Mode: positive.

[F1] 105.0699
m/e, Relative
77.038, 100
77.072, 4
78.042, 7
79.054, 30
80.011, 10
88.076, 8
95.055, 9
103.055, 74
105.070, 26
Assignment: The ion is C8H9+. Elutes at 1.3 min.
Peaks:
105.070 precursor
79.054 C6H7+ (loss of C2H2)
77.038 C6H5+ (loss of C2H4)

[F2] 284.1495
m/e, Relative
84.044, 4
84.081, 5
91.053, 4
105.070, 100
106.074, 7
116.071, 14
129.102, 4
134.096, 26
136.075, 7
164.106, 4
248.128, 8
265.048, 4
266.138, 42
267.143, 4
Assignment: Ion C14H22NO5+, likely [M+H]+ of C14H21NO5; structure open. Elutes at 1.4 min.
Peaks:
266.138 C14H20NO4+ (loss of H2O)
248.128 C14H18NO3+ (loss of 2 H2O)
164.106 C10H14NO+ (loss of C4H8O4)
136.075 C8H10NO+ (loss of C6H12O4)
134.096 C9H12N+ (loss of C5H10O5)
116.071 C5H10NO2+ (loss of C9H12O3)
105.070 C8H9+ (loss of C6H13NO5)
91.053 C7H7+ (loss of C7H15NO5)
84.081 C5H10N+

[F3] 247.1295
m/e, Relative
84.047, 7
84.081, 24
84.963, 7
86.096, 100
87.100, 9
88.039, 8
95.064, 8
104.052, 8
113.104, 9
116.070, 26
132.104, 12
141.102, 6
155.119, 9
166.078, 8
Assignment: The ion is C10H19N2O5+. Possibly formed in the source. Elutes at 1.6 min.
Peaks:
141.102 C7H13N2O+ (loss of C3H6O4)
116.070 C5H10NO2+ (loss of C5H9NO3)
88.039 C3H6NO2+ (loss of C7H13NO3)
86.096 C5H12N+ (loss of C5H7NO5)
84.081 C5H10N+ (loss of C5H9NO5)

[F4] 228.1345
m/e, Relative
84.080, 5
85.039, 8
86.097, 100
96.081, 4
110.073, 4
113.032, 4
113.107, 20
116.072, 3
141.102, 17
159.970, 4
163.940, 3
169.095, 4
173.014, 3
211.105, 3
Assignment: The ion is C10H18N3O3+. Likely class: Carboxylic acids and derivatives. Elutes at 1.6 min.
Peaks:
141.102 C7H13N2O+ (loss of C3H5NO2)
113.107 C6H13N2+ (loss of C4H5NO3)
96.081 C6H10N+ (loss of C4H8N2O3)
86.097 C5H12N+ (loss of C5H6N2O3)
85.039 C3H5N2O+ (loss of C7H13NO2)
84.080 C5H10N+ (loss of C5H8N2O3)
Ranked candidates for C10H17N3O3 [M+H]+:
0.07 CC(C)CC1NC(=O)C(CC(N)=O)NC1=O
0.06 Cordycedipeptide A, CCC(C)C1NC(=O)C(CC(N)=O)NC1=O
0.87 not listed

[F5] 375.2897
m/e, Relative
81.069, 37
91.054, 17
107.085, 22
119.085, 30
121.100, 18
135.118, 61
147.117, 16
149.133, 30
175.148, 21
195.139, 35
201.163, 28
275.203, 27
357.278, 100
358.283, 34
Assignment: The ion is C24H39O3+. Likely class: Steroids and steroid derivatives. Elutes at 5.8 min.
Peaks:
357.278 C24H37O2+ (loss of H2O)
201.163 C15H21+ (loss of C9H18O3)
195.139 C12H19O2+ (loss of C12H20O)
175.148 C13H19+
149.133 C11H17+
147.117 C11H15+
135.118 C10H15+
121.100 C9H13+
119.085 C9H11+
107.085 C8H11+
91.054 C7H7+
81.069 C6H9+

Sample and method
Source given for the study: multiple bacteria species
MS platform: maXis
Study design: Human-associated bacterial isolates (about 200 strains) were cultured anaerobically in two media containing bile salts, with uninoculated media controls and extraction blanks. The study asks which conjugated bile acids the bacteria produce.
This injection: extract: methanol; time: 72 h anaerobic incubation; medium: reinforced clostridial medium with bile salts; material: bacterial culture; strain: Clostridium sp. 7_2_43FAA; method: polar C18 reverse phase, positive ESI, maXis Q-ToF
Title: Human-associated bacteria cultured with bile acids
